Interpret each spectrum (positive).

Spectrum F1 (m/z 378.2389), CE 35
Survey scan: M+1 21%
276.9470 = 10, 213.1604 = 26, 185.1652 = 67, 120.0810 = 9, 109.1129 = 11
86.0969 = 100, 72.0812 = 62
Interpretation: Likely formula C20H31N3O4 ([M+H]+, ion C20H32N3O4+). Confidence 0.99. It comes off at 477 s.
Possible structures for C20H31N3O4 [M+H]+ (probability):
- Ile-Val-Phe, CCC(C)C(N)C(=O)NC(C(=O)NC(Cc1ccccc1)C(=O)O)C(C)C: 44%
- Leu-Val-Phe, CC(C)CC(N)C(=O)NC(C(=O)NC(Cc1ccccc1)C(=O)O)C(C)C: 4%
- Val-Ile-Phe, CCC(C)C(NC(=O)C(N)C(C)C)C(=O)NC(Cc1ccccc1)C(=O)O: 3%
- other: 49%
Peaks:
- 72.0812 = C4H10N+
- 86.0969 = C5H12N+
- 120.0810 = C8H10N+
- 185.1652 = C10H21N2O+
- 213.1604 = C11H21N2O2+

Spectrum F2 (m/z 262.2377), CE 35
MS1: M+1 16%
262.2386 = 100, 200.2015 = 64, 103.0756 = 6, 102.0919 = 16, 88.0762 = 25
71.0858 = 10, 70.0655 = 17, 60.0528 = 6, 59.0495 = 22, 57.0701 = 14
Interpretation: The ion is C14H32NO3+. Confidence 0.99. It comes off at 494 s.
Peaks:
- 57.0701 = C4H9+
- 59.0495 = C3H7O+
- 70.0655 = C4H8N+
- 71.0858 = C5H11+
- 88.0762 = C4H10NO+
- 102.0919 = C5H12NO+
- 103.0756 = C5H11O2+
- 200.2015 = C12H26NO+
- 262.2386 = C14H32NO3+ (precursor)

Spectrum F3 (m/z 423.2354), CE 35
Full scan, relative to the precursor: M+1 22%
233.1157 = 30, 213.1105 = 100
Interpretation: The ion is C21H36NaO7+. Confidence 0.92. It comes off at 524 s.
Peaks:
- 213.1105 = C9H18NaO4+
- 233.1157 = C12H18NaO3+

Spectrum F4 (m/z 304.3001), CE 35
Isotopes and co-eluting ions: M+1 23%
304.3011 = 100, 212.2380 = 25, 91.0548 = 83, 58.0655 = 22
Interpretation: The ion is C21H38N+. Likely class: Benzene and substituted derivatives. Confidence 1.00. It comes off at 577 s.
Peaks:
- 58.0655 = C3H8N+
- 91.0548 = C7H7+
- 212.2380 = C14H30N+
- 304.3011 = C21H38N+ (precursor)

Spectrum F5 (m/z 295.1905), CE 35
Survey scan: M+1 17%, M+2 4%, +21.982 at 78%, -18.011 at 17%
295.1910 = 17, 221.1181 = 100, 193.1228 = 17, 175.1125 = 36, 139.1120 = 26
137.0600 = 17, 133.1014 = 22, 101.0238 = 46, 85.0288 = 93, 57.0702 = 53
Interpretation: Likely formula C17H26O4 ([M+H]+, ion C17H27O4+). Confidence 0.87. It comes off at 578 s.
Peaks:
- 57.0702 = C4H9+
- 85.0288 = C4H5O2+
- 101.0238 = C4H5O3+
- 133.1014 = C10H13+
- 137.0600 = C8H9O2+
- 139.1120 = C9H15O+
- 175.1125 = C12H15O+
- 193.1228 = C12H17O2+
- 221.1181 = C13H17O3+
- 295.1910 = C17H27O4+ (precursor)

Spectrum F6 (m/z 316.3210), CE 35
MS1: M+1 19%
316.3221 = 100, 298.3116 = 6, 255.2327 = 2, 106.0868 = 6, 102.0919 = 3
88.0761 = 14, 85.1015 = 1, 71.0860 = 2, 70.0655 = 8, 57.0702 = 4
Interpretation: The ion is C19H42NO2+. Confidence 1.00. It comes off at 596 s.
Peaks:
- 57.0702 = C4H9+
- 71.0860 = C5H11+
- 85.1015 = C6H13+
- 298.3116 = C19H40NO+
- 316.3221 = C19H42NO2+ (precursor)

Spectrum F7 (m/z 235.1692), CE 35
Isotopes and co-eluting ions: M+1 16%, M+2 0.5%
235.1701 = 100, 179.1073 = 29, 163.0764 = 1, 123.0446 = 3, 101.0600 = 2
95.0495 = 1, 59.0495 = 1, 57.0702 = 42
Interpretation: Level 2: 3,5-Ditert-butyl-4-hydroxybenzaldehyde | C15H22O2 | [M+H]+ | CC(C)(C)c1cc(C=O)cc(C(C)(C)C)c1O Alternative with the same formula: Petasol (C=C(C)C1CC2(C)C(=CC1=O)CCC(O)C2C). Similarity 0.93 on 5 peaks. It comes off at 603 s.
Peaks:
- 57.0702 = C4H9+
- 95.0495 = C6H7O+
- 123.0446 = C7H7O2+
- 163.0764 = C10H11O2+
- 179.1073 = C11H15O2+
- 235.1701 = C15H23O2+ (precursor)

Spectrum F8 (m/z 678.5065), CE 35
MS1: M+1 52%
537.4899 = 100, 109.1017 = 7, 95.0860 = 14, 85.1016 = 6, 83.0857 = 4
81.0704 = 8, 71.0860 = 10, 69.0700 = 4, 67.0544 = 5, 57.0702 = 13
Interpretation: phosphatidylethanolamine; PE 31:0; C36H72NO8P; [M+H]+. Only the total of carbons and double bonds is known. It comes off at 607 s.
Peaks:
- 57.0702 = C4H9+
- 67.0544 = C5H7+
- 69.0700 = C5H9+
- 71.0860 = C5H11+
- 81.0704 = C6H9+
- 85.1016 = C6H13+
- 95.0860 = C7H11+
- 109.1017 = C8H13+
- 537.4899 = C34H65O4+

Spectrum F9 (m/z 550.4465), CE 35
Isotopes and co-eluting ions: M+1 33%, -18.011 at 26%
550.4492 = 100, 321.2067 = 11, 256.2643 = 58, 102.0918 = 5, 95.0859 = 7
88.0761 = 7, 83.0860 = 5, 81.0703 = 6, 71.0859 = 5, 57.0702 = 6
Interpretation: Best ion formula, uncertain: C33H60NO5+. Confidence 0.54. It comes off at 611 s.
Peaks:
- 57.0702 = C4H9+
- 71.0859 = C5H11+
- 81.0703 = C6H9+
- 83.0860 = C6H11+
- 88.0761 = C4H10NO+
- 95.0859 = C7H11+
- 102.0918 = C5H12NO+
- 256.2643 = C16H34NO+
- 321.2067 = C19H29O4+
- 550.4492 = C33H60NO5+ (precursor)

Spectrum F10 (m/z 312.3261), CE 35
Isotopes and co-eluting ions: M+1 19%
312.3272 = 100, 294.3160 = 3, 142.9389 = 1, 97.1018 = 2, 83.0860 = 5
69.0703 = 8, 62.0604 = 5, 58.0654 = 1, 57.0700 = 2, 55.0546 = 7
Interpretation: The ion is C20H42NO+. Confidence 1.00. It comes off at 616 s.
Peaks:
- 55.0546 = C4H7+
- 57.0700 = C4H9+
- 58.0654 = C3H8N+
- 62.0604 = C2H8NO+
- 69.0703 = C5H9+
- 83.0860 = C6H11+
- 97.1018 = C7H13+
- 294.3160 = C20H40N+
- 312.3272 = C20H42NO+ (precursor)

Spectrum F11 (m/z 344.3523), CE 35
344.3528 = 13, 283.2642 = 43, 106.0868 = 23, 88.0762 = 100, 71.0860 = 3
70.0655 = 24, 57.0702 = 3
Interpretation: The ion is C21H46NO2+. Confidence 1.00. It comes off at 617 s.

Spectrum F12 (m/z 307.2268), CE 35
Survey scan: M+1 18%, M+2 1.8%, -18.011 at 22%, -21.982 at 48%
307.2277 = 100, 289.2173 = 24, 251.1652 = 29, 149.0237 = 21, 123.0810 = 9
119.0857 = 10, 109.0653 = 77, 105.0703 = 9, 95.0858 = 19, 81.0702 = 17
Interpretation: The ion is C19H31O3+. Confidence 1.00. It comes off at 619 s.
Peaks:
- 81.0702 = C6H9+
- 95.0858 = C7H11+
- 105.0703 = C8H9+
- 109.0653 = C7H9O+
- 119.0857 = C9H11+
- 123.0810 = C8H11O+
- 251.1652 = C15H23O3+
- 289.2173 = C19H29O2+
- 307.2277 = C19H31O3+ (precursor)

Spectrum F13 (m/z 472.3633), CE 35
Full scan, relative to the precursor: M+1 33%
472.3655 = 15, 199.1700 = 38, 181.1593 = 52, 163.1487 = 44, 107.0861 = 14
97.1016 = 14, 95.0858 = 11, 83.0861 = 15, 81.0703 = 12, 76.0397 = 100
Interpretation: Best ion formula, uncertain: C26H50NO6+. Confidence 0.61. It comes off at 629 s.
Peaks:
- 76.0397 = C2H6NO2+
- 81.0703 = C6H9+
- 83.0861 = C6H11+
- 95.0858 = C7H11+
- 97.1016 = C7H13+
- 107.0861 = C8H11+
- 163.1487 = C12H19+
- 181.1593 = C12H21O+
- 199.1700 = C12H23O2+
- 472.3655 = C26H50NO6+ (precursor)

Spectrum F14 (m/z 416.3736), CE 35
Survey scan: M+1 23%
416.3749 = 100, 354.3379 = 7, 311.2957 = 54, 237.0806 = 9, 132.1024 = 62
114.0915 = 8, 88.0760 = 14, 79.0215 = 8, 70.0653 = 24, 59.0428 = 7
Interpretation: The ion is C24H50NO4+. Likely class: Fatty Acyls. Confidence 1.00. It comes off at 637 s.
Peaks:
- 70.0653 = C4H8N+
- 88.0760 = C4H10NO+
- 114.0915 = C6H12NO+
- 132.1024 = C6H14NO2+
- 311.2957 = C20H39O2+
- 354.3379 = C22H44NO2+
- 416.3749 = C24H50NO4+ (precursor)

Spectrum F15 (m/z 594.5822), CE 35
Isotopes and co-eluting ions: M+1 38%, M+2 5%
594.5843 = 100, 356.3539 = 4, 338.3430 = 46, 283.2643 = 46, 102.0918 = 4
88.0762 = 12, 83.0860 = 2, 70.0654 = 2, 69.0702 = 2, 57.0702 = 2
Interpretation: The ion is C38H76NO3+. Confidence 0.98. It comes off at 654 s.
Peaks:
- 57.0702 = C4H9+
- 69.0702 = C5H9+
- 70.0654 = C4H8N+
- 83.0860 = C6H11+
- 88.0762 = C4H10NO+
- 102.0918 = C5H12NO+
- 283.2643 = C18H35O2+
- 338.3430 = C22H44NO+
- 356.3539 = C22H46NO2+
- 594.5843 = C38H76NO3+ (precursor)

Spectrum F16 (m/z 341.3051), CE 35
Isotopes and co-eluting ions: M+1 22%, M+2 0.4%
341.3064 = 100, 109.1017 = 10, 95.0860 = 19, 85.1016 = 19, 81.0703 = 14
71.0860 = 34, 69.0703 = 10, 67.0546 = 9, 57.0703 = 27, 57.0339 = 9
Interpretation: The ion is C21H41O3+. Confidence 1.00. It comes off at 665 s.
Peaks:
- 57.0339 = C3H5O+
- 57.0703 = C4H9+
- 67.0546 = C5H7+
- 69.0703 = C5H9+
- 71.0860 = C5H11+
- 81.0703 = C6H9+
- 85.1016 = C6H13+
- 95.0860 = C7H11+
- 109.1017 = C8H13+
- 341.3064 = C21H41O3+ (precursor)

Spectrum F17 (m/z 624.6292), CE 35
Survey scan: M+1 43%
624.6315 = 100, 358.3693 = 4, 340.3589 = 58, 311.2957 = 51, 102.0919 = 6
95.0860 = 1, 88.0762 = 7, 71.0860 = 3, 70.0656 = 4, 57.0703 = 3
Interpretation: The ion is C40H82NO3+. Confidence 1.00. It comes off at 677 s.
Peaks:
- 57.0703 = C4H9+
- 70.0656 = C4H8N+
- 71.0860 = C5H11+
- 88.0762 = C4H10NO+
- 102.0919 = C5H12NO+
- 311.2957 = C20H39O2+
- 340.3589 = C22H46NO+
- 358.3693 = C22H48NO2+
- 624.6315 = C40H82NO3+ (precursor)

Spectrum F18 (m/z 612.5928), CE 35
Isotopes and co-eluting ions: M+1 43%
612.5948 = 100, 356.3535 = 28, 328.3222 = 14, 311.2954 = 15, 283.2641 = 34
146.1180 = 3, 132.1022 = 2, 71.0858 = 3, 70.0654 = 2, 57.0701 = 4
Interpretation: Best ion formula, uncertain: C38H78NO4+. Confidence 0.72. It comes off at 679 s.
Peaks:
- 57.0701 = C4H9+
- 70.0654 = C4H8N+
- 71.0858 = C5H11+
- 132.1022 = C6H14NO2+
- 146.1180 = C7H16NO2+
- 283.2641 = C18H35O2+
- 311.2954 = C20H39O2+
- 328.3222 = C20H42NO2+
- 356.3535 = C22H46NO2+
- 612.5948 = C38H78NO4+ (precursor)

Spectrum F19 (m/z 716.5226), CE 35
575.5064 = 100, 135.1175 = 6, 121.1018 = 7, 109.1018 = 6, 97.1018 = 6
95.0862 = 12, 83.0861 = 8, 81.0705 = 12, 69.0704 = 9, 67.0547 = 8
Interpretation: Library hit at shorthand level: PE 34:2 | C39H74NO8P | [M+H]+. Sum composition; the individual chains are not resolved. It comes off at 701 s.
Peaks:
- 95.0862 = C7H11+
- 97.1018 = C7H13+
- 109.1018 = C8H13+
- 121.1018 = C9H13+
- 135.1175 = C10H15+
- 575.5064 = C37H67O4+

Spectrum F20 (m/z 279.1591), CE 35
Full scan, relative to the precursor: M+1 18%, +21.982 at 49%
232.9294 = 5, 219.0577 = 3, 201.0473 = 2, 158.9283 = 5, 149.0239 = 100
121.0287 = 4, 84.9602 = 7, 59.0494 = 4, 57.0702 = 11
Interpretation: [M+H]+ of Dibutyl phthalate (C16H22O4); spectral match. CCCCOC(=O)c1ccccc1C(=O)OCCCC Ambiguous: O=C1CCC2(CC1)OOC1(O2)C2CC3CC(C2)CC1C3 fits too. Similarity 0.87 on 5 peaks. It comes off at 720 s.
Peaks:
- 57.0702 = C4H9+
- 121.0287 = C7H5O2+
- 149.0239 = C8H5O3+

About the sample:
Organism or sample type: Vibrio cholerae
Acquired on: Thermo Fusion Orbitrap
Material: bacterial cells
Strain: N16961 background
Method: rp pos
Sample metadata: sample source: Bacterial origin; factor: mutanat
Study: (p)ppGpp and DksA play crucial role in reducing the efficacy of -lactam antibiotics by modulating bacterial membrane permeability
